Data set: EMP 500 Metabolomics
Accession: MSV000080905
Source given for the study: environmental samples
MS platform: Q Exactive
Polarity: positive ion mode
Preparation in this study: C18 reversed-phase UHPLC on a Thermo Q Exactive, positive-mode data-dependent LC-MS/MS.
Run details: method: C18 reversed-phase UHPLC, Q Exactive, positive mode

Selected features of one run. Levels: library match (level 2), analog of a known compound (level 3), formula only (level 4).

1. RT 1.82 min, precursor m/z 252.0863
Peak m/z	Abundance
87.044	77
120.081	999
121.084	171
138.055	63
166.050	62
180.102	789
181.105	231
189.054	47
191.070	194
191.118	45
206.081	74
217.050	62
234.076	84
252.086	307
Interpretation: Ion C12H14NO5+, likely [M+H]+ of C12H13NO5; structure open. Class: Carboxylic acids and derivatives. Confidence 0.96.
Chance of each structure for C12H13NO5 [M+H]+: n-carboxyacetyl-d-phenylalanine, O=C(O)CC(=O)NC(Cc1ccccc1)C(=O)O, p=0.21 | something else, p=0.79
Peaks: m/z 87.044 C4H7O2+ | m/z 120.081 C8H10N+ | m/z 138.055 C7H8NO2+ | m/z 166.050 C8H8NO3+ (C4H6O2 lost) | m/z 180.102 C10H14NO2+ (C2O3 lost) | m/z 189.054 C11H9O3+ (CH5NO2 lost) | m/z 191.070 C11H11O3+ (CH3NO2 lost) | m/z 206.081 C11H12NO3+ (CH2O2 lost) | m/z 217.050 C12H9O4+ (H2O + NH3 lost) | m/z 234.076 C12H12NO4+ (H2O lost) | m/z 252.086 C12H14NO5+ (precursor)

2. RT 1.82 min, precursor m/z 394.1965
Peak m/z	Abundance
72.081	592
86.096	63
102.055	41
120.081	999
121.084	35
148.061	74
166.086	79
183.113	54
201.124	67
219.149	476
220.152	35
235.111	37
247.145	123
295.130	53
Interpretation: Ion C19H28N3O6+, likely [M+H]+ of C19H27N3O6; structure open. Confidence 0.97.
Chance of each structure for C19H27N3O6 [M+H]+: Phe-Val-Glu, CC(C)C(NC(=O)C(N)Cc1ccccc1)C(=O)NC(CCC(=O)O)C(=O)O, p=0.23 | Val-Phe-Glu, CC(C)C(N)C(=O)NC(Cc1ccccc1)C(=O)NC(CCC(=O)O)C(=O)O, p=0.05 | something else, p=0.72
Peaks: m/z 72.081 C4H10N+ | m/z 86.096 C5H12N+ | m/z 102.055 C4H8NO2+ | m/z 120.081 C8H10N+ | m/z 148.061 C5H10NO4+ | m/z 166.086 C9H12NO2+ | m/z 183.113 C9H15N2O2+ | m/z 201.124 C9H17N2O3+ | m/z 219.149 C13H19N2O+ | m/z 247.145 C14H19N2O2+ | m/z 295.130 C14H19N2O5+ (C5H9NO lost)

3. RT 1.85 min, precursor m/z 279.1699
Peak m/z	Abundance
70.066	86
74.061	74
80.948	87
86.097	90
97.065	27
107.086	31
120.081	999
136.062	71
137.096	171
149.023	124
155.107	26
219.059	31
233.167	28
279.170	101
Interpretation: Ion C15H23N2O3+, likely [M+H]+ of C15H22N2O3; structure open. Class: Carboxylic acids and derivatives. Confidence 0.94.
Peaks: m/z 70.066 C4H8N+ | m/z 74.061 C3H8NO+ | m/z 86.097 C5H12N+ | m/z 120.081 C8H10N+ | m/z 137.096 C9H13O+ | m/z 149.023 C8H5O3+ | m/z 279.170 C15H23N2O3+ (precursor)

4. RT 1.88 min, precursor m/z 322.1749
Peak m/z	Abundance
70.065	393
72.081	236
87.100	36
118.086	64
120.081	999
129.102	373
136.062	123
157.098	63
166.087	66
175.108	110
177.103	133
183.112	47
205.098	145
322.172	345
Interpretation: Ion C16H24N3O4+, likely [M+H]+ of C16H23N3O4; structure open. Confidence 0.96.
Peaks: m/z 70.065 C4H8N+ | m/z 72.081 C4H10N+ | m/z 118.086 C5H12NO2+ | m/z 120.081 C8H10N+ | m/z 129.102 C6H13N2O+ | m/z 136.062 C7H8N2O+• | m/z 157.098 C7H13N2O2+ | m/z 166.087 C9H12NO2+ | m/z 175.108 C7H15N2O3+ | m/z 177.103 C10H13N2O+ | m/z 183.112 C9H15N2O2+ | m/z 205.098 C11H13N2O2+

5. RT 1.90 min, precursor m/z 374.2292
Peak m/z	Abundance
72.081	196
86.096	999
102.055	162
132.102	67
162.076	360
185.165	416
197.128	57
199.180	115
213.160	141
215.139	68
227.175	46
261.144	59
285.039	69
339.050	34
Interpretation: Ion C17H32N3O6+, likely [M+H]+ of C17H31N3O6; structure open. Confidence 0.94.
Peaks: m/z 72.081 C4H10N+ | m/z 86.096 C5H12N+ | m/z 102.055 C4H8NO2+ | m/z 132.102 C6H14NO2+ | m/z 162.076 C6H12NO4+ | m/z 185.165 C10H21N2O+ | m/z 197.128 C10H17N2O2+ | m/z 199.180 C11H23N2O+ | m/z 213.160 C11H21N2O2+ | m/z 215.139 C10H19N2O3+ | m/z 227.175 C12H23N2O2+ | m/z 261.144 C11H21N2O5+

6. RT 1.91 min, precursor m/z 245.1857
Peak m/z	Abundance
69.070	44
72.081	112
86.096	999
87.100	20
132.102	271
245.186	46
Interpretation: Level 2: H-Leu-Ile-OH | C12H24N2O3 | [M+H]+ | CCC(C)C(NC(=O)C(N)CC(C)C)C(=O)O Isomers are not excluded.
Peaks: m/z 69.070 C5H9+ | m/z 72.081 C4H10N+ | m/z 86.096 C5H12N+ | m/z 132.102 C6H14NO2+ | m/z 245.186 C12H25N2O3+ (precursor)

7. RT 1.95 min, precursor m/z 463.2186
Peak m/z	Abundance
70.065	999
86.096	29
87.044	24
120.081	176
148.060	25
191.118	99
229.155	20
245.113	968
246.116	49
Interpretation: The ion is C22H31N4O7+. Confidence 0.99.
Peaks: m/z 70.065 C4H8N+ | m/z 120.081 C8H10N+ | m/z 191.118 C11H15N2O+ | m/z 245.113 C10H17N2O5+

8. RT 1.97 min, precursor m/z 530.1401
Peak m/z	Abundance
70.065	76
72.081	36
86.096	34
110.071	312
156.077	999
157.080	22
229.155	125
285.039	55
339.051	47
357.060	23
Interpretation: No confident match or formula.

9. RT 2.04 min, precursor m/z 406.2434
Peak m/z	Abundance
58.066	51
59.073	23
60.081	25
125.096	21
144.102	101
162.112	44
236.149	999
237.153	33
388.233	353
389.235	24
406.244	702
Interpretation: Ion C19H36NO8+, likely [M+H]+ of C19H35NO8; structure open. Confidence 0.97.
Peaks: m/z 58.066 C3H8N+ | m/z 144.102 C7H14NO2+ | m/z 162.112 C7H16NO3+ | m/z 236.149 C10H22NO5+ | m/z 388.233 C19H34NO7+ (H2O lost) | m/z 406.244 C19H36NO8+ (precursor)

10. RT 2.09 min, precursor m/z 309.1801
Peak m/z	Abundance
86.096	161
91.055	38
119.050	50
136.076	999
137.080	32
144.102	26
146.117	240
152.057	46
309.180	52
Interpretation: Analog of H-Tyr-Leu-OH (CC(C)CC(NC(=O)C(N)Cc1ccc(O)cc1)C(=O)O); mass difference +14.0157, +CH2. Formula C16H24N2O4, [M+H]+. Most simply one more CH2 (methylated form or homolog), position undetermined.
Peaks: m/z 86.096 C5H12N+ | m/z 91.055 C7H7+ | m/z 119.050 C8H7O+ | m/z 136.076 C8H10NO+ | m/z 144.102 C7H14NO2+ | m/z 146.117 C7H16NO2+ | m/z 309.180 C16H25N2O4+ (precursor)

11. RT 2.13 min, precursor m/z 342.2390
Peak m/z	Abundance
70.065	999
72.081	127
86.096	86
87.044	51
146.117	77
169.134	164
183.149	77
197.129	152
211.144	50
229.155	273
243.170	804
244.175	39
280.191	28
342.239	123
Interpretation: Ion C17H32N3O4+, likely [M+H]+ of C17H31N3O4; structure open. Confidence 0.99.
Peaks: m/z 70.065 C4H8N+ | m/z 72.081 C4H10N+ | m/z 86.096 C5H12N+ | m/z 87.044 C4H7O2+ | m/z 146.117 C7H16NO2+ | m/z 169.134 C9H17N2O+ | m/z 183.149 C10H19N2O+ | m/z 197.129 C10H17N2O2+ | m/z 211.144 C11H19N2O2+ | m/z 229.155 C11H21N2O3+ | m/z 243.170 C12H23N2O3+ (C5H9NO lost) | m/z 342.239 C17H32N3O4+ (precursor)

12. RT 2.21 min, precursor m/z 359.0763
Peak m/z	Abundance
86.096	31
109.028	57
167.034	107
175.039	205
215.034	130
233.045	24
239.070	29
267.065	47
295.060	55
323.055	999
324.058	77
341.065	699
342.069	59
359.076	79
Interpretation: Ion C18H15O8+, likely [M+H]+ of C18H14O8; structure open. Confidence 0.93.
Peaks: m/z 109.028 C6H5O2+ | m/z 167.034 C8H7O4+ | m/z 175.039 C10H7O3+ | m/z 215.034 C12H7O4+ | m/z 267.065 C16H11O4+ (C2H4O4 lost) | m/z 295.060 C17H11O5+ (CH2O2 + H2O lost) | m/z 323.055 C18H11O6+ (2 H2O lost) | m/z 341.065 C18H13O7+ (H2O lost) | m/z 359.076 C18H15O8+ (precursor)

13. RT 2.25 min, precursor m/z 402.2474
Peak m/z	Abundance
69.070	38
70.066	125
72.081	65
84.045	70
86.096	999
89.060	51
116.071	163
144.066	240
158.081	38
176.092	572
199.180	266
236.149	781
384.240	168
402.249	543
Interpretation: Tentative composition C20H36NO7+. Confidence 0.61.
Peaks: m/z 70.066 C4H8N+ | m/z 72.081 C4H10N+ | m/z 84.045 C4H6NO+ | m/z 86.096 C5H12N+ | m/z 89.060 C4H9O2+ | m/z 116.071 C5H10NO2+ | m/z 144.066 C6H10NO3+ | m/z 176.092 C7H14NO4+ | m/z 236.149 C10H22NO5+ | m/z 384.240 C20H34NO6+ (H2O lost) | m/z 402.249 C20H36NO7+ (precursor)

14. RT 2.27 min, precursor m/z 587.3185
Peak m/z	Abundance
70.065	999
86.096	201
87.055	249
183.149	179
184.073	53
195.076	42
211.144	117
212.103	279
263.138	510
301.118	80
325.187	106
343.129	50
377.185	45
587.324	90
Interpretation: Ion C29H43N6O7+, likely [M+H]+ of C29H42N6O7; structure open. Class: Peptidomimetics. Confidence 0.99.
Peaks: m/z 70.065 C4H8N+ | m/z 86.096 C5H12N+ | m/z 87.055 C3H7N2O+ | m/z 183.149 C10H19N2O+ | m/z 195.076 C9H11N2O3+ | m/z 211.144 C11H19N2O2+ | m/z 212.103 C9H14N3O3+ | m/z 263.138 C14H19N2O3+ | m/z 301.118 C16H17N2O4+ | m/z 325.187 C15H25N4O4+ | m/z 343.129 C18H19N2O5+ | m/z 587.324 C29H43N6O7+ (precursor)

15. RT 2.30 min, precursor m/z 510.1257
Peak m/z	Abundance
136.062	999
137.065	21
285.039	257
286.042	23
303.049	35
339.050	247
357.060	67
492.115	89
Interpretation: Unknown.

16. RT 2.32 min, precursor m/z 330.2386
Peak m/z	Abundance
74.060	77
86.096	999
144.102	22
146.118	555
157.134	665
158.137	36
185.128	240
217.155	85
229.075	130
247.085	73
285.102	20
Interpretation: Ion C16H32N3O4+, likely [M+H]+ of C16H31N3O4; structure open. Class: Polypeptides. Confidence 0.98.
Peaks: m/z 74.060 C3H8NO+ | m/z 86.096 C5H12N+ | m/z 146.118 C7H16NO2+ | m/z 157.134 C8H17N2O+ | m/z 185.128 C9H17N2O2+ | m/z 217.155 C10H21N2O3+

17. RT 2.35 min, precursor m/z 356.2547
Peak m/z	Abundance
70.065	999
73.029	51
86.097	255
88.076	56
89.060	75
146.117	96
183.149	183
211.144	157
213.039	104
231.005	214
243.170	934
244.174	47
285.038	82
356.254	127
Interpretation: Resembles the [M+H]+ spectrum of diprotin A (CCC(C)C(N)C(=O)N1CCCC1C(=O)NC(C(=O)O)C(C)CC, m/z 342.2387); the precursor differs by +CH2. So [M+H]+ of C18H33N3O4. Suggests one more CH2 (methylated form or homolog). The scaffold is a hypothesis.
Peaks: m/z 70.065 C4H8N+ | m/z 86.097 C5H12N+ | m/z 146.117 C7H16NO2+ | m/z 183.149 C10H19N2O+ | m/z 211.144 C11H19N2O2+ | m/z 243.170 C12H23N2O3+ | m/z 356.254 C18H34N3O4+ (precursor)

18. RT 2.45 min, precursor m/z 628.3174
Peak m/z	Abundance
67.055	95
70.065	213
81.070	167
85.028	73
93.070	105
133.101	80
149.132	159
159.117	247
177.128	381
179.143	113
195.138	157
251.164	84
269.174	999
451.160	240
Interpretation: The ion is C27H50NO15+. Confidence 0.99.
Peaks: m/z 67.055 C5H7+ | m/z 81.070 C6H9+ | m/z 85.028 C4H5O2+ | m/z 93.070 C7H9+ | m/z 133.101 C10H13+ | m/z 149.132 C11H17+ | m/z 159.117 C12H15+ | m/z 177.128 C12H17O+ | m/z 179.143 C12H19O+ | m/z 195.138 C12H19O2+ | m/z 251.164 C15H23O3+ | m/z 269.174 C15H25O4+

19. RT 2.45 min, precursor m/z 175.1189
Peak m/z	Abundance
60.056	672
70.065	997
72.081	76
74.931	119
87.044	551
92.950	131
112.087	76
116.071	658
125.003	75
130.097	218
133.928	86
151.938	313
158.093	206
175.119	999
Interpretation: Ion C6H15N4O2+, likely [M+H]+ of C6H14N4O2; structure open. Confidence 0.98.
Chance of each structure for C6H14N4O2 [M+H]+: Arginine, NC(N)=NCCCC(N)C(=O)O, p=0.19 | something else, p=0.81
Peaks: m/z 70.065 C4H8N+ | m/z 72.081 C4H10N+ | m/z 87.044 C4H7O2+ (C2H8N4 lost) | m/z 112.087 C5H10N3+ (CH5NO2 lost) | m/z 116.071 C5H10NO2+ (CH5N3 lost) | m/z 130.097 C5H12N3O+ (CH3NO lost) | m/z 158.093 C6H12N3O2+ (NH3 lost) | m/z 175.119 C6H15N4O2+ (precursor)

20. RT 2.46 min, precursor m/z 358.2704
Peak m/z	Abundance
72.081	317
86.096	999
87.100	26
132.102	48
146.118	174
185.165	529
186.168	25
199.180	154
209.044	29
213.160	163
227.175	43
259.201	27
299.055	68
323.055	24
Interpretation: Ion C18H36N3O4+, likely [M+H]+ of C18H35N3O4; structure open. Class: Polypeptides. Confidence 0.98.
Peaks: m/z 72.081 C4H10N+ | m/z 86.096 C5H12N+ | m/z 132.102 C6H14NO2+ | m/z 146.118 C7H16NO2+ | m/z 185.165 C10H21N2O+ | m/z 199.180 C11H23N2O+ | m/z 213.160 C11H21N2O2+ | m/z 227.175 C12H23N2O2+
